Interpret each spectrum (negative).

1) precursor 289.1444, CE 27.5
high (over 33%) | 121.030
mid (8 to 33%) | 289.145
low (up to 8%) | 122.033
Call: Best ion formula, uncertain: C17H21O4-.
Fragment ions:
- 289.145 = C17H21O4- (precursor)
- 121.030 = C7H5O2-

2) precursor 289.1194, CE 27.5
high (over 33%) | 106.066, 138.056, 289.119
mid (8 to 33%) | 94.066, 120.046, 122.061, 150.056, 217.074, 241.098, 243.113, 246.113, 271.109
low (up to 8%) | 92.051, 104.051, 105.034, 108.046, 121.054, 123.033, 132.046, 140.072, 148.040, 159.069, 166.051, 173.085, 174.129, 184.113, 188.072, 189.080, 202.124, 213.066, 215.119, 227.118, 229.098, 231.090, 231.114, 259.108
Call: Composition C15H17N2O4-; not identified further.
Fragment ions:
- 289.119 = C15H17N2O4- (precursor)
- 271.109 = C15H15N2O3- loss of H2O
- 246.113 = C14H16NO3- loss of HNCO
- 241.098 = C14H13N2O2- loss of CH4O2
- 231.114 = C13H15N2O2- loss of C2H2O2
- 217.074 = C12H11NO3-•
- 215.119 = C13H15N2O- loss of C2H2O3
- 202.124 = C13H16NO- loss of C2HNO3
- 174.129 = C12H16N-
- 166.051 = C8H8NO3-
- 150.056 = C8H8NO2-
- 148.040 = C8H6NO2-
- 140.072 = C7H10NO2-
- 138.056 = C7H8NO2-
- 132.046 = C8H6NO-
- 122.061 = C7H8NO-
- 120.046 = C7H6NO-
- 108.046 = C6H6NO-
- 106.066 = C7H8N-
- 105.034 = C7H5O-
- 104.051 = C7H6N-
- 94.066 = C6H8N-
- 92.051 = C6H6N-

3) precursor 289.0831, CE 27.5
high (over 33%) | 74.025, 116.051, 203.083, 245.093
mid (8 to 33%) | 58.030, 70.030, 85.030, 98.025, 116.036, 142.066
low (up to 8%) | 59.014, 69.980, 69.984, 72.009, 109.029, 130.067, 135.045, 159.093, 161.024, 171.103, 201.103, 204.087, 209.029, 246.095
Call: Likely formula C14H14N2O5 ([M-H]-, ion C14H13N2O5-). Likely class: Carboxylic acids and derivatives.
Fragment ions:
- 245.093 = C13H13N2O3- loss of CO2
- 203.083 = C11H11N2O2- loss of C3H2O3
- 201.103 = C12H13N2O- loss of C2O4
- 161.024 = C9H5O3-
- 159.093 = C10H11N2-
- 142.066 = C10H8N-
- 130.067 = C9H8N-
- 116.051 = C8H6N-
- 116.036 = C4H6NO3-
- 98.025 = C4H4NO2-
- 85.030 = C4H5O2-
- 74.025 = C2H4NO2-
- 72.009 = C2H2NO2-
- 70.030 = C3H4NO-
- 59.014 = C2H3O2-
- 58.030 = C2H4NO-
Possible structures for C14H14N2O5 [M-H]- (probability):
- Malonyltryptophan, O=C(O)CC(=O)NC(Cc1c[nH]c2ccccc12)C(=O)O, p=16%
- other, p=84%

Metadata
Study organism: Zanthoxylum armatum
Mass spectrometer: Q Exactive
Study: Reference metabolome of Zanthoxylum armatum, several tissues, redundant spectra removed
